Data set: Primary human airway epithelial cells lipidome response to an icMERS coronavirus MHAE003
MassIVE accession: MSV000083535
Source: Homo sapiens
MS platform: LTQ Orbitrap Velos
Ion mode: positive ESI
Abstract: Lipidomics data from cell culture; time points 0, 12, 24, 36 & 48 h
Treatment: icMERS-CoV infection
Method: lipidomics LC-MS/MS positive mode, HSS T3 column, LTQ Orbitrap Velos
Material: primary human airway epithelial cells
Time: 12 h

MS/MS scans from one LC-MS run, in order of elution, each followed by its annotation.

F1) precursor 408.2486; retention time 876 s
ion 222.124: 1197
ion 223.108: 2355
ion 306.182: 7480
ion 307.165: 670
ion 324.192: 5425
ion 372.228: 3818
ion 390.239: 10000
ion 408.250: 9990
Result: Fragment formulas: 390.239 C21H32N3O4+, 306.182 C16H24N3O3+. Tentative composition C21H34N3O5+. Estimated probability 0.83.

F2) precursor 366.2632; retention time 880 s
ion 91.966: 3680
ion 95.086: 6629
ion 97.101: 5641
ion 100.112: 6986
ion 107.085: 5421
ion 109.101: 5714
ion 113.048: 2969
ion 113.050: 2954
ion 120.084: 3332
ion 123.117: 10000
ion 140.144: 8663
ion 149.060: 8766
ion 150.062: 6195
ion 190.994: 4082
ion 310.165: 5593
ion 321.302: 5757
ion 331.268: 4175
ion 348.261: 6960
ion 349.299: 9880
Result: Composition C21H36NO4+; not identified further. Estimated probability 0.97.

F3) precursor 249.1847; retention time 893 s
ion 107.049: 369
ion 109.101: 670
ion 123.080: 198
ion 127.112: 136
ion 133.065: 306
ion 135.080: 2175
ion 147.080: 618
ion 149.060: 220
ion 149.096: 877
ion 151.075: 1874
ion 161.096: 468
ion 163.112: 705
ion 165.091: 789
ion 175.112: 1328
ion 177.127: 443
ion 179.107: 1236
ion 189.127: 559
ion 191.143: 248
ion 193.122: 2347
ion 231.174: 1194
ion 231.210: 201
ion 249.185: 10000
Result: Peaks explained: 193.122 C12H17O2+, 175.112 C12H15O+, 151.075 C9H11O2+, 135.080 C9H11O+. Likely formula C16H24O2 ([M+H]+, ion C16H25O2+). Estimated probability 0.97.

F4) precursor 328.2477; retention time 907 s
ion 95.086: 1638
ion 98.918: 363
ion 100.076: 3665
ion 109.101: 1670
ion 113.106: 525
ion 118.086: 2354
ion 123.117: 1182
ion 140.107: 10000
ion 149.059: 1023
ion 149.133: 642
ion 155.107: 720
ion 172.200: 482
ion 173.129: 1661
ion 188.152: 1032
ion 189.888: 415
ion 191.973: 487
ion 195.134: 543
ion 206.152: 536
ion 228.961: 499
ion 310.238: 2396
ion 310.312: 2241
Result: Tentative composition C18H34NO4+. Estimated probability 0.64.

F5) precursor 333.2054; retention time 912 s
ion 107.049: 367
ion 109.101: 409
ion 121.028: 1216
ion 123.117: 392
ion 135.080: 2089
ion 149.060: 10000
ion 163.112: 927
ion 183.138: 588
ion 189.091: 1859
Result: Composition C20H29O4+; not identified further. Estimated probability 0.99.

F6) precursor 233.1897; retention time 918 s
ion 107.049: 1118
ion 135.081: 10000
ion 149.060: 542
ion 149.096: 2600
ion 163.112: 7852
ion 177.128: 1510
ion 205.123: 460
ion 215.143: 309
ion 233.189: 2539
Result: Main product ions: 163.112 C11H15O+, 149.096 C10H13O+, 135.081 C9H11O+. Composition C16H25O+; not identified further. Estimated probability 1.00.

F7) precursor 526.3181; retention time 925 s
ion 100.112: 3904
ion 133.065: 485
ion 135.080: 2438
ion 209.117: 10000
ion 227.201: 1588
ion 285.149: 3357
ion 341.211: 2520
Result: Composition C31H44NO6+; not identified further. Class: Benzene and substituted derivatives. Estimated probability 0.98.

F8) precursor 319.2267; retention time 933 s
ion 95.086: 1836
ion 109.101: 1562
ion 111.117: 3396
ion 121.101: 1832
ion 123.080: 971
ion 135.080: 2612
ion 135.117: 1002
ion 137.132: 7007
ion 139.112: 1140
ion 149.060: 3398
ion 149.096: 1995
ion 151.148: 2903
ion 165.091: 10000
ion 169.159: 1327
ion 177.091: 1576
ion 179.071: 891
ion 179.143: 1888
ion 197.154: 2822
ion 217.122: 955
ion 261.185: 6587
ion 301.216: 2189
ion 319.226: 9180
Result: Composition C20H31O3+; not identified further. Estimated probability 0.99.

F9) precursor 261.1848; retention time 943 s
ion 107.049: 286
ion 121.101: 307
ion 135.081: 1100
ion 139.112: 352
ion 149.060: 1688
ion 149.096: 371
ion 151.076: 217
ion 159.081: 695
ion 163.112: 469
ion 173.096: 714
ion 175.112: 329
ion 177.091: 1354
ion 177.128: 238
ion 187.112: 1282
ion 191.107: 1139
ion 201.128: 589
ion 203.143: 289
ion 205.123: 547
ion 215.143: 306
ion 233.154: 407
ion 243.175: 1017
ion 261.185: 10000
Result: Peaks explained: 177.091 C11H13O2+, 149.060 C9H9O2+. Likely formula C17H24O2 ([M+H]+, ion C17H25O2+). Estimated probability 0.85.

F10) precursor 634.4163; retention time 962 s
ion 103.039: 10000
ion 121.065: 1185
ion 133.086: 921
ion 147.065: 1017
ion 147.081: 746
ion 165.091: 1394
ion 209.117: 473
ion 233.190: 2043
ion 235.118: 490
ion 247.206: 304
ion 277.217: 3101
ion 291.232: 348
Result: Fragment formulas: 277.217 C18H29O2+, 103.039 C4H7O3+. Likely formula C32H56O11 ([M+NH4]+, ion C32H60NO11+). Estimated probability 0.92.
Structure candidates for C32H56O11 [M+NH4]+, most likely first: 0.16 CC(C)(C)CC(C)(C)c1ccc(OCCOCCOCCOCCOCCOCCOCCOCCOCC(=O)O)cc1 (in silico); 0.07 CCCCCCCCc1ccc(OCCOCCOCCOCCOCCOCCOCCOCCOCC(=O)O)cc1; 0.04 CCCCCCCCc1ccccc1OCCOCCOCCOCCOCCOCCOCCOCCOCC(=O)O; 0.73 something else

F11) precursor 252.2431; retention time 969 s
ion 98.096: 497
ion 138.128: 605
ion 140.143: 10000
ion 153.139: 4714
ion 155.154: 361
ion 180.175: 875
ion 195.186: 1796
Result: Likely formula C15H29N3 ([M+H]+, ion C15H30N3+). Estimated probability 0.98.

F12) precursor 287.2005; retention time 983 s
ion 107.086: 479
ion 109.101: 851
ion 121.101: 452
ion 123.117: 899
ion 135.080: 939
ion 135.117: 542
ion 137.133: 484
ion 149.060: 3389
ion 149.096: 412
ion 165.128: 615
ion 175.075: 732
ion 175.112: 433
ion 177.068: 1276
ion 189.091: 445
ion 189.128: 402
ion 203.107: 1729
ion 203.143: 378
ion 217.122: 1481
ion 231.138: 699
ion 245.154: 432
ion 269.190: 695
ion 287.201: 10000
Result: Main product ions: 203.107 C13H15O2+, 149.060 C9H9O2+. Composition C19H27O2+; not identified further. Estimated probability 0.93.
